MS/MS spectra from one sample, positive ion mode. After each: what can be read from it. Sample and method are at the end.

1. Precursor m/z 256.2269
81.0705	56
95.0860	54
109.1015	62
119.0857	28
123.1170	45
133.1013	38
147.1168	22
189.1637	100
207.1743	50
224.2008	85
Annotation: Composition C15H30NO2+; not identified further. (p = 1.00). tR 590 s.
Peak formulas, by exact mass: 224.2008: C14H26NO+ | 207.1743: C14H23O+ | 189.1637: C14H21+ | 133.1013: C10H13+ | 123.1170: C9H15+ | 119.0857: C9H11+ | 109.1015: C8H13+ | 95.0860: C7H11+ | 81.0705: C6H9+

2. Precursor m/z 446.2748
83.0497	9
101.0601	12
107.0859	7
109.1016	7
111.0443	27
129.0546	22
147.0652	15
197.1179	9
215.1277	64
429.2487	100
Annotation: Composition C22H40NO8+; not identified further. (p = 1.00). tR 616 s.
Peak formulas, by exact mass: 429.2487: C22H37O8+ | 215.1277: C11H19O4+ | 197.1179: C11H17O3+ | 147.0652: C6H11O4+ | 129.0546: C6H9O3+ | 111.0443: C6H7O2+ | 109.1016: C8H13+ | 107.0859: C8H11+ | 101.0601: C5H9O2+ | 83.0497: C5H7O+

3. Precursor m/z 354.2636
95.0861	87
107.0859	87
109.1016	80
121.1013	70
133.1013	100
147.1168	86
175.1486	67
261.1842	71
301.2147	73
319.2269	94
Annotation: Likely formula C20H32O4 ([M+NH4]+, ion C20H36NO4+). (p = 0.95). tR 595 s.
Peak formulas, by exact mass: 319.2269: C20H31O3+ | 175.1486: C13H19+ | 147.1168: C11H15+ | 133.1013: C10H13+ | 121.1013: C9H13+ | 109.1016: C8H13+ | 107.0859: C8H11+ | 95.0861: C7H11+

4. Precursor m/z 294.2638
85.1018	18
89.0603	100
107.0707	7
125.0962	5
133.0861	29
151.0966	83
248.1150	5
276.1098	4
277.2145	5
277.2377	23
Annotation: Likely formula C15H32O4 ([M+NH4]+, ion C15H36NO4+). Likely class: Organooxygen compounds. (p = 0.97). tR 600 s.
Peak formulas, by exact mass: 277.2377: C15H33O4+ | 151.0966: C6H15O4+ | 125.0962: C8H13O+ | 107.0707: C4H11O3+ | 85.1018: C6H13+
Chance of each structure for C15H32O4 [M+NH4]+: 2-[2-(2-nonoxyethoxy)ethoxy]ethanol, CCCCCCCCCOCCOCCOCCO 0.45 | 2-[2-[2-(7-methyloctoxy)ethoxy]ethoxy]ethanol, CC(C)CCCCCCOCCOCCOCCO 0.04 | something else 0.51

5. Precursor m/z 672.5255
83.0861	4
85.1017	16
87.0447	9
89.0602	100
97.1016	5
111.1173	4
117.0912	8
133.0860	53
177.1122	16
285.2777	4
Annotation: Likely formula C34H70O11 ([M+NH4]+, ion C34H74NO11+). Likely class: Organooxygen compounds. (p = 0.97). tR 675 s.
Peak formulas, by exact mass: 177.1122: C8H17O4+ | 133.0860: C6H13O3+ | 117.0912: C6H13O2+ | 111.1173: C8H15+ | 97.1016: C7H13+ | 89.0602: C4H9O2+ | 87.0447: C4H7O2+ | 85.1017: C6H13+
Chance of each structure for C34H70O11 [M+NH4]+: CCCCCCCCCCCCCCOCCOCCOCCOCCOCCOCCOCCOCCOCCOCCO 0.50 | something else 0.50

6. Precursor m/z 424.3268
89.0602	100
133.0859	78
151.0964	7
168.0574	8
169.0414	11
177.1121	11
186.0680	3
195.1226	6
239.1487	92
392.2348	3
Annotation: Likely formula C21H42O7 ([M+NH4]+, ion C21H46NO7+). Likely class: Carboxylic acids and derivatives. (p = 0.98). tR 636 s.
Peak formulas, by exact mass: 239.1487: C10H23O6+ | 195.1226: C8H19O5+ | 177.1121: C8H17O4+ | 151.0964: C6H15O4+ | 133.0859: C6H13O3+ | 89.0602: C4H9O2+
Chance of each structure for C21H42O7 [M+NH4]+: CCCCCCCCCCCOCCOCCOCCOCCOCC(=O)O 0.30 | CCCCCCCCCCCOC(=O)COCCOCCOCCOCCO (in silico) 0.05 | something else 0.65

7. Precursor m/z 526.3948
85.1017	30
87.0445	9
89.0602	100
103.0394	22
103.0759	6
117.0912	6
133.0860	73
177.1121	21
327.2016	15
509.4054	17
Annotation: Likely formula C26H52O9 ([M+NH4]+, ion C26H56NO9+). (p = 0.97). tR 648 s.
Peak formulas, by exact mass: 327.2016: C14H31O8+ | 177.1121: C8H17O4+ | 133.0860: C6H13O3+ | 117.0912: C6H13O2+ | 103.0759: C5H11O2+ | 103.0394: C4H7O3+ | 89.0602: C4H9O2+ | 87.0445: C4H7O2+ | 85.1017: C6H13+
Chance of each structure for C26H52O9 [M+NH4]+: CCCCCCCCCCCCOCCOCCOCCOCCOCCOCCOCC(=O)O 0.18 | something else 0.82

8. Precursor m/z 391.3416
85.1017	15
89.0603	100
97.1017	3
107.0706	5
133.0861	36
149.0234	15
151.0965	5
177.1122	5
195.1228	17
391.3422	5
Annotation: Composition C22H47O5+; not identified further. Likely class: Organooxygen compounds. (p = 1.00). tR 679 s.
Peak formulas, by exact mass: 391.3422: precursor | 195.1228: C8H19O5+ | 151.0965: C6H15O4+ | 107.0706: C4H11O3+ | 85.1017: C6H13+

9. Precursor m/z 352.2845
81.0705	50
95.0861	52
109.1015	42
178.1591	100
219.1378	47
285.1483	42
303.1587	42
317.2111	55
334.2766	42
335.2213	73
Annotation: Composition C21H38NO3+; not identified further. (p = 0.98). tR 591 s.
Peak formulas, by exact mass: 178.1591: C12H20N+ | 109.1015: C8H13+ | 95.0861: C7H11+ | 81.0705: C6H9+

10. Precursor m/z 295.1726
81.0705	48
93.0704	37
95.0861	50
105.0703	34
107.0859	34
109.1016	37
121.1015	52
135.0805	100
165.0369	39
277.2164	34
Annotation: Composition C17H27O2S+; not identified further. (p = 0.91). tR 615 s.
Peak formulas, by exact mass: 165.0369: C9H9OS+ | 135.0805: C9H11O+ | 121.1015: C9H13+ | 109.1016: C8H13+ | 107.0859: C8H11+ | 105.0703: C8H9+ | 95.0861: C7H11+ | 93.0704: C7H9+ | 81.0705: C6H9+

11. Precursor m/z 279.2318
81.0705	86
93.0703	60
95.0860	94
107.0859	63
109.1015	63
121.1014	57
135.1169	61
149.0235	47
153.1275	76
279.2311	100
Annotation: Composition C18H31O2+; not identified further. (p = 1.00). tR 618 s.
Peak formulas, by exact mass: 279.2311: precursor | 153.1275: C10H17O+ | 135.1169: C10H15+ | 121.1014: C9H13+ | 109.1015: C8H13+ | 107.0859: C8H11+ | 95.0860: C7H11+ | 93.0703: C7H9+ | 81.0705: C6H9+

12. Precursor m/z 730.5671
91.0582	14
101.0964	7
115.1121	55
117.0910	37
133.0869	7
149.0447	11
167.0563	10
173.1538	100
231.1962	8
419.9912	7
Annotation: Likely formula C37H76O12 ([M+NH4]+, ion C37H80NO12+). Likely class: Organooxygen compounds. (p = 0.92). tR 664 s.
Peak formulas, by exact mass: 231.1962: C13H27O3+ | 173.1538: C10H21O2+ | 167.0563: C5H11O6+ | 149.0447: C5H9O5+ | 133.0869: C6H13O3+ | 117.0910: C6H13O2+ | 115.1121: C7H15O+ | 101.0964: C6H13O+
Chance of each structure for C37H76O12 [M+NH4]+: CCCCOCC(C)OCC(C)OCC(C)OCC(C)OCC(C)OCC(C)OCC(C)OCC(C)OCC(C)OCC(C)OCC(C)O 0.16 | CCCCOC(C)COC(C)COC(C)COC(C)COC(C)COC(C)COC(C)COC(C)COC(C)COC(C)COC(C)CO 0.09 | something else 0.75

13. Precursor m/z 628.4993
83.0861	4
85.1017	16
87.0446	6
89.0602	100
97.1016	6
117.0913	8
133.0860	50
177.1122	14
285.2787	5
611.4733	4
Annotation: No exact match. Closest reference: Polidocanol, CCCCCCCCCCCCOCCOCCOCCOCCOCCOCCOCCOCCOCCO ([M+NH4]+ 600.4681), shifted by +28.0313 (+C2H4). Ion C32H70NO10+, neutral C32H66O10. Reads as C2H4 more (chain two carbons longer, or two methyls). The scaffold is a hypothesis. tR 675 s.
Peak formulas, by exact mass: 611.4733: C32H67O10+ | 285.2787: C18H37O2+ | 177.1122: C8H17O4+ | 133.0860: C6H13O3+ | 117.0913: C6H13O2+ | 97.1016: C7H13+ | 89.0602: C4H9O2+ | 87.0446: C4H7O2+ | 85.1017: C6H13+ | 83.0861: C6H11+

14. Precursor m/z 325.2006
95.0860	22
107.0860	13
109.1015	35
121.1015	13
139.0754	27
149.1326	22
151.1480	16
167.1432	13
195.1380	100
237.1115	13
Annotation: Likely formula C18H28O5 ([M+H]+, ion C18H29O5+). (p = 0.84). tR 589 s.
Peak formulas, by exact mass: 195.1380: C12H19O2+ | 167.1432: C11H19O+ | 151.1480: C11H19+ | 149.1326: C11H17+ | 139.0754: C8H11O2+ | 121.1015: C9H13+ | 109.1015: C8H13+ | 107.0860: C8H11+ | 95.0860: C7H11+

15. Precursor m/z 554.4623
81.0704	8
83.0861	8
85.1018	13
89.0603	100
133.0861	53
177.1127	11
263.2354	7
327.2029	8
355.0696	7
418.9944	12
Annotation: Likely formula C29H60O8 ([M+NH4]+, ion C29H64NO8+). Likely class: Organooxygen compounds. (p = 0.96). tR 692 s.
Peak formulas, by exact mass: 327.2029: C14H31O8+ | 85.1018: C6H13+ | 83.0861: C6H11+ | 81.0704: C6H9+
Chance of each structure for C29H60O8 [M+NH4]+: CCCCCCCCCCCCCCCOCCOCCOCCOCCOCCOCCOCCO 0.48 | something else 0.52

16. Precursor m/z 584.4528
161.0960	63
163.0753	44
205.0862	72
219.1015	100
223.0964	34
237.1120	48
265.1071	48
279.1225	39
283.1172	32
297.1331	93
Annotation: Likely formula C33H58O7 ([M+NH4]+, ion C33H62NO7+). (p = 0.93). tR 662 s.
Peak formulas, by exact mass: 297.1331: C15H21O6+ | 283.1172: C14H19O6+ | 279.1225: C15H19O5+ | 265.1071: C14H17O5+ | 237.1120: C13H17O4+ | 223.0964: C12H15O4+ | 219.1015: C13H15O3+ | 205.0862: C12H13O3+ | 163.0753: C10H11O2+ | 161.0960: C11H13O+

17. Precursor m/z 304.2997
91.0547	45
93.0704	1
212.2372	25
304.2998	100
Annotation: Composition C21H38N+; not identified further. Likely class: Benzene and substituted derivatives. (p = 1.00). tR 608 s.
Peak formulas, by exact mass: 304.2998: precursor | 212.2372: C14H30N+ | 91.0547: C7H7+

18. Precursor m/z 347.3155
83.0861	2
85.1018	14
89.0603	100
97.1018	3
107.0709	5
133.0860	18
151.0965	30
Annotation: Composition C20H43O4+; not identified further. Likely class: Organooxygen compounds. (p = 1.00). tR 680 s.
Peak formulas, by exact mass: 151.0965: C6H15O4+ | 107.0709: C4H11O3+ | 85.1018: C6H13+

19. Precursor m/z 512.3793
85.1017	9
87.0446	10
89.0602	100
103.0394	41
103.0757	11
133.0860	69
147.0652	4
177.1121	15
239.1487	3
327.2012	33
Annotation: Likely formula C25H50O9 ([M+NH4]+, ion C25H54NO9+). (p = 0.96). tR 633 s.
Peak formulas, by exact mass: 327.2012: C14H31O8+ | 177.1121: C8H17O4+ | 133.0860: C6H13O3+ | 103.0757: C5H11O2+ | 103.0394: C4H7O3+ | 89.0602: C4H9O2+ | 87.0446: C4H7O2+ | 85.1017: C6H13+
Chance of each structure for C25H50O9 [M+NH4]+: CCCCCCCCCCCOCCOCCOCCOCCOCCOCCOCC(=O)O 0.43 | something else 0.57

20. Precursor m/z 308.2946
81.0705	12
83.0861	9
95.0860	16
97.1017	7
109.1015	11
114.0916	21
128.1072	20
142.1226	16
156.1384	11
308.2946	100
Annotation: Likely formula C20H37NO ([M+H]+, ion C20H38NO+). Likely class: Fatty Acyls. (p = 0.78). tR 681 s.
Peak formulas, by exact mass: 308.2946: precursor | 156.1384: C9H18NO+ | 142.1226: C8H16NO+ | 128.1072: C7H14NO+ | 114.0916: C6H12NO+ | 109.1015: C8H13+ | 97.1017: C7H13+ | 95.0860: C7H11+ | 83.0861: C6H11+ | 81.0705: C6H9+

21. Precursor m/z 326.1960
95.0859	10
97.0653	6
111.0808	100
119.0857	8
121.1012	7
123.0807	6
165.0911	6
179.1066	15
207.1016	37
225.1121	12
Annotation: Tentative composition C17H28NO5+. (p = 0.88). tR 585 s.
Peak formulas, by exact mass: 225.1121: C12H17O4+ | 207.1016: C12H15O3+ | 179.1066: C11H15O2+ | 165.0911: C10H13O2+ | 123.0807: C8H11O+ | 121.1012: C9H13+ | 119.0857: C9H11+ | 111.0808: C7H11O+ | 97.0653: C6H9O+ | 95.0859: C7H11+

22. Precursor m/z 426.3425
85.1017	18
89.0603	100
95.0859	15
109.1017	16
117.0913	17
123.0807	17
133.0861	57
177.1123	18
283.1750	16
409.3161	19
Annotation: Likely formula C21H44O7 ([M+NH4]+, ion C21H48NO7+). Likely class: Organooxygen compounds. (p = 0.93). tR 602 s.
Peak formulas, by exact mass: 409.3161: C21H45O7+ | 283.1750: C12H27O7+ | 177.1123: C8H17O4+ | 133.0861: C6H13O3+ | 123.0807: C8H11O+ | 117.0913: C6H13O2+ | 109.1017: C8H13+ | 95.0859: C7H11+ | 89.0603: C4H9O2+ | 85.1017: C6H13+
Chance of each structure for C21H44O7 [M+NH4]+: CCCCCCCCCOCCOCCOCCOCCOCCOCCO 0.49 | something else 0.51

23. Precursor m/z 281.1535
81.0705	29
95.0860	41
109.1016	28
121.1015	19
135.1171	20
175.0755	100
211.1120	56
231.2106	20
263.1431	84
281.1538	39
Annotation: Composition C19H21O2+; not identified further. (p = 0.99). tR 618 s.
Peak formulas, by exact mass: 281.1538: precursor | 263.1431: C19H19O+ | 211.1120: C15H15O+ | 175.0755: C11H11O2+ | 135.1171: C10H15+ | 121.1015: C9H13+ | 109.1016: C8H13+ | 95.0860: C7H11+ | 81.0705: C6H9+

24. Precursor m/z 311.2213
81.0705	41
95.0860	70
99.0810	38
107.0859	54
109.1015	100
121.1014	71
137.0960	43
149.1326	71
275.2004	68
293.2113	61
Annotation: Composition C18H31O4+; not identified further. (p = 1.00). tR 588 s.
Peak formulas, by exact mass: 293.2113: C18H29O3+ | 275.2004: C18H27O2+ | 149.1326: C11H17+ | 137.0960: C9H13O+ | 121.1014: C9H13+ | 109.1015: C8H13+ | 107.0859: C8H11+ | 99.0810: C6H11O+ | 95.0860: C7H11+ | 81.0705: C6H9+

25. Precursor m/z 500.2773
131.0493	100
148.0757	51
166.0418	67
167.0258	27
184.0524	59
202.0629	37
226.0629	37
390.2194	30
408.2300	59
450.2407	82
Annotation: Ion C25H43NO7P+; neutral C25H42NO7P, RDBE 6; structure open. tR 622 s.
Peak formulas, by exact mass: 450.2407: C24H37NO5P+ | 408.2300: C22H35NO4P+ | 390.2194: C22H33NO3P+ | 226.0629: C10H13NO3P+ | 202.0629: C8H13NO3P+ | 148.0757: C9H10NO+ | 131.0493: C9H7O+

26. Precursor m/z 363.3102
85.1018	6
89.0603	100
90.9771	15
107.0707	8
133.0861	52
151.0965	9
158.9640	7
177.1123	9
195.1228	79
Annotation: Likely formula C20H42O5 ([M+H]+, ion C20H43O5+). Likely class: Organooxygen compounds. (p = 0.98). tR 637 s.
Peak formulas, by exact mass: 195.1228: C8H19O5+ | 151.0965: C6H15O4+ | 107.0707: C4H11O3+ | 85.1018: C6H13+
Chance of each structure for C20H42O5 [M+H]+: 3,6,9,12-Tetraoxatetracosan-1-ol, CCCCCCCCCCCCOCCOCCOCCOCCO 0.30 | 2-[2-[2-[2-(3-methylundecoxy)ethoxy]ethoxy]ethoxy]ethanol, CCCCCCCCC(C)CCOCCOCCOCCOCCO 0.03 | 2-[2-[2-(2-dodecan-2-yloxyethoxy)ethoxy]ethoxy]ethanol, CCCCCCCCCCC(C)OCCOCCOCCOCCO 0.03 | something else 0.64

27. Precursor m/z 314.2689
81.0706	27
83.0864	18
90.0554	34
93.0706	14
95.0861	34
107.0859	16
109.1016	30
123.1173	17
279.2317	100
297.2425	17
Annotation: Composition C18H36NO3+; not identified further. (p = 1.00). tR 610 s.
Peak formulas, by exact mass: 297.2425: C18H33O3+ | 279.2317: C18H31O2+ | 123.1173: C9H15+ | 109.1016: C8H13+ | 107.0859: C8H11+ | 95.0861: C7H11+ | 93.0706: C7H9+ | 83.0864: C6H11+ | 81.0706: C6H9+

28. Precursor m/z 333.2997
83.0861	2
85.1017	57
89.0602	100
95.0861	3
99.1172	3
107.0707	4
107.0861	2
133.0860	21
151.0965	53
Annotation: Composition C19H41O4+; not identified further. Likely class: Organooxygen compounds. (p = 1.00). tR 651 s.
Peak formulas, by exact mass: 151.0965: C6H15O4+ | 107.0707: C4H11O3+ | 85.1017: C6H13+

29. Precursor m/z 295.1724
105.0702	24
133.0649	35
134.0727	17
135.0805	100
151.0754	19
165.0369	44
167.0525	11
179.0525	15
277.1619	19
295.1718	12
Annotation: Tentative composition C17H27O2S+. (p = 0.79). tR 647 s.
Peak formulas, by exact mass: 295.1718: precursor | 277.1619: C17H25OS+ | 179.0525: C10H11OS+ | 167.0525: C9H11OS+ | 165.0369: C9H9OS+ | 151.0754: C9H11O2+ | 135.0805: C9H11O+ | 134.0727: C9H10O+• | 133.0649: C9H9O+ | 105.0702: C8H9+

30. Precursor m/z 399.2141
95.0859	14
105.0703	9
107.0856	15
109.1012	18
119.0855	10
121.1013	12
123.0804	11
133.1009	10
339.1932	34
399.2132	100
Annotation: Likely formula C22H32O5 ([M+Na]+, ion C22H32NaO5+). (p = 0.97). tR 589 s.
Peak formulas, by exact mass: 399.2132: precursor | 339.1932: C20H28NaO3+ | 133.1009: C10H13+ | 123.0804: C8H11O+ | 121.1013: C9H13+ | 119.0855: C9H11+ | 109.1012: C8H13+ | 107.0856: C8H11+ | 105.0703: C8H9+ | 95.0859: C7H11+

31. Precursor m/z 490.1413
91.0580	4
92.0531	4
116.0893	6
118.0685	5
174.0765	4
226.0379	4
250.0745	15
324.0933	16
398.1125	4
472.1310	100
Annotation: Best formula C19H20FN9O4S as [M+H]+; not identified further. tR 597 s.
Peak formulas, by exact mass: 472.1310: C19H19FN9O3S+ | 324.0933: C13H15FN5O2S+ | 250.0745: C10H9FN5O2+ | 174.0765: C7H12NO4+ | 118.0685: C5H12NS+ | 92.0531: C3H10NS+ | 91.0580: C4H11S+

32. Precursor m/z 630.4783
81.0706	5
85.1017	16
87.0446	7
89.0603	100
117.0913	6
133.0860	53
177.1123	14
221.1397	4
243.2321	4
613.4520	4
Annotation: Tentative composition C31H68NO11+. Likely class: Organooxygen compounds. (p = 0.78). tR 634 s.
Peak formulas, by exact mass: 613.4520: C31H65O11+ | 243.2321: C15H31O2+ | 221.1397: C10H21O5+ | 177.1123: C8H17O4+ | 133.0860: C6H13O3+ | 117.0913: C6H13O2+ | 89.0603: C4H9O2+ | 87.0446: C4H7O2+ | 85.1017: C6H13+ | 81.0706: C6H9+
Chance of each structure for C31H64O11 [M+NH4]+: CCCCCCCCCCCOCCOCCOCCOCCOCCOCCOCCOCCOCCOCCO 0.30 | CCCCCCCCCCOCC(C)OCCOCCOCCOCCOCCOCCOCCOCCOCCO (in silico) 0.04 | something else 0.66

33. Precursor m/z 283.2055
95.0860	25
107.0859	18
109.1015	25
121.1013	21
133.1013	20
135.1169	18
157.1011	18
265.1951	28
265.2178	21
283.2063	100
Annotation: Composition C20H27O+; not identified further. (p = 1.00). tR 608 s.
Peak formulas, by exact mass: 283.2063: precursor | 265.1951: C20H25+ | 157.1011: C12H13+ | 135.1169: C10H15+ | 133.1013: C10H13+ | 121.1013: C9H13+ | 109.1015: C8H13+ | 107.0859: C8H11+ | 95.0860: C7H11+

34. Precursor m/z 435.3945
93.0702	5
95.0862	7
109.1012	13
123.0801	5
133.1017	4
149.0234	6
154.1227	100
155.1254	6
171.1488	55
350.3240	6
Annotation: Composition C27H51N2O2+; not identified further. (p = 1.00). tR 660 s.
Peak formulas, by exact mass: 171.1488: C9H19N2O+ | 154.1227: C9H16NO+ | 133.1017: C10H13+ | 123.0801: C8H11O+ | 109.1012: C8H13+ | 95.0862: C7H11+ | 93.0702: C7H9+

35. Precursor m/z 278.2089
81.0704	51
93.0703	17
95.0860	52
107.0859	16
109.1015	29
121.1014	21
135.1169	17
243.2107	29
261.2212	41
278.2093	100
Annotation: Composition C15H29NNaO2+; not identified further. This ion alone may not settle the call. (p = 0.98). tR 591 s.
Peak formulas, by exact mass: 278.2093: precursor | 135.1169: C10H15+ | 121.1014: C9H13+ | 109.1015: C8H13+ | 107.0859: C8H11+ | 95.0860: C7H11+ | 93.0703: C7H9+ | 81.0704: C6H9+

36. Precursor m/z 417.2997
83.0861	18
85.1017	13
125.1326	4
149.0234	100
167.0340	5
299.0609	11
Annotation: Tentative composition C26H41O4+. (p = 0.78). tR 671 s.
Peak formulas, by exact mass: 167.0340: C8H7O4+ | 149.0234: C8H5O3+ | 85.1017: C6H13+ | 83.0861: C6H11+

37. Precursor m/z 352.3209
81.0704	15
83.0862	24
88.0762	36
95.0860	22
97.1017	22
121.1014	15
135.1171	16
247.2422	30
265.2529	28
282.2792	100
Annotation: Likely formula C22H41NO2 ([M+H]+, ion C22H42NO2+). (p = 0.78). tR 681 s.
Peak formulas, by exact mass: 282.2792: C18H36NO+ | 265.2529: C18H33O+ | 247.2422: C18H31+ | 135.1171: C10H15+ | 121.1014: C9H13+ | 97.1017: C7H13+ | 95.0860: C7H11+ | 88.0762: C4H10NO+ | 83.0862: C6H11+ | 81.0704: C6H9+
Chance of each structure for C22H41NO2 [M+H]+: N-butanoyloctadec-9-enamide, CCCCCCCCC=CCCCCCCCC(=O)NC(=O)CCC 0.21 | N-(2-methylprop-2-enoyl)octadecanamide, C=C(C)C(=O)NC(=O)CCCCCCCCCCCCCCCCC 0.04 | something else 0.75

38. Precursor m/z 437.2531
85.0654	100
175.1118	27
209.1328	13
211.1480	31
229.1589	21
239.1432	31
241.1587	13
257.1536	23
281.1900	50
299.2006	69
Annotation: Likely formula C24H36O7 ([M+H]+, ion C24H37O7+). Likely class: Prenol lipids. (p = 0.77). tR 585 s.
Peak formulas, by exact mass: 299.2006: C20H27O2+ | 257.1536: C17H21O2+ | 241.1587: C17H21O+ | 239.1432: C17H19O+ | 229.1589: C16H21O+ | 211.1480: C16H19+ | 209.1328: C16H17+ | 175.1118: C12H15O+ | 85.0654: C5H9O+

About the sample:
Source given for the study: environmental samples
Acquired on: Q Exactive
Depth (m): 10
Method: C18 reverse phase, Q Exactive
Setting: nearshore
Material: seawater dissolved organic matter
Extract: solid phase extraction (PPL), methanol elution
Dataset: DOM samples from Aruba 2019
MassIVE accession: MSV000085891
